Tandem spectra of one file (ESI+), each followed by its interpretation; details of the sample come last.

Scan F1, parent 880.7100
strong (>30%): 880.711 [C52H99NO7P+ (precursor)] 184.073 [C5H15NO4P+]
weak (<5%): 125.000 [C2H6O4P+] 513.360 717.654 512.354 185.077 699.644
-> Level 3: PC O-44:4 | C52H98NO7P | [M+H]+. Sum composition; the individual chains are not resolved. Retention 59.9 min.

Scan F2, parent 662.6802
strong (>30%): 296.331 [C20H42N+] 644.670 [C44H86NO+] 268.300 [C18H38N+]
medium (5-30%): 662.682 [C44H88NO2+ (precursor)] 314.341 [C20H44NO+] 286.310 [C18H40NO+] 97.101 [C7H13+]
weak (<5%): 111.117 366.372 349.346
-> Composition C44H88NO2+; not identified further. Retention 62.3 min.

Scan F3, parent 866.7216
strong (>30%): 521.456 [C33H61O4+] 184.073 [C9H12O4+•] 683.650 [C50H83+] 95.086 [C7H11+]
medium (5-30%): 807.636 109.101 [C8H13+] 146.982 121.101 [C9H13+] 135.117 [C10H15+] 595.471 [C39H63O4+]
-> The ion is best explained as C55H96NO6+. Retention 63.9 min.

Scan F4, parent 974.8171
strong (>30%): 629.587 [C42H77O3+] 957.864 653.605
medium (5-30%): 673.545 [C45H71NO3+•] 627.555 [C38H75O6+] 651.591 [C41H79O5+] 631.633 939.869 341.289
weak (<5%): 655.642
-> Composition C63H108NO6+; not identified further. Class: Glycerolipids. Retention 67.4 min.

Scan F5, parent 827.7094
strong (>30%): 827.710 [C51H96NaO6+ (precursor)]
medium (5-30%): 571.469 [C35H64NaO4+] 549.487 599.501 [C37H68NaO4+] 577.519 523.472 545.453
weak (<5%): 184.073 [C9H12O4+•] 95.086 [C7H11+] 551.501
-> Ion C51H96NaO6+, likely [M+Na]+ of C51H96O6; structure open. Class: Glycerolipids. Retention 67.7 min.

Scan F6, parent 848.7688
strong (>30%): 575.511 551.523 577.543 549.506
medium (5-30%): 831.771 [C53H101NO5+•] 603.558 547.499
weak (<5%): 576.172 552.191 523.487
-> Composition C53H102NO6+; not identified further. Retention 68.1 min.

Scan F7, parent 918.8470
strong (>30%): 619.628 605.610 617.611 591.605 [C40H79O2+] 901.932
medium (5-30%): 645.647 577.573 631.647 603.598 633.626
-> Composition C58H112NO6+; not identified further. Class: Glycerolipids. Retention 70.8 min.

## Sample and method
Sample origin: Homo sapiens
Acquired on: LTQ Orbitrap Velos
Preparation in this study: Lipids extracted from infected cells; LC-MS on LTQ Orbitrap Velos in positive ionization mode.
Sample: method: lipidomics, positive ionization, LTQ Orbitrap Velos; time: 48 h post-infection; strain: 2B4; treatment: icSARS-CoV infection; material: cells; dose: MOI 5
Dataset: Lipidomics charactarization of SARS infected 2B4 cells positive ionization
Keywords: proteomics
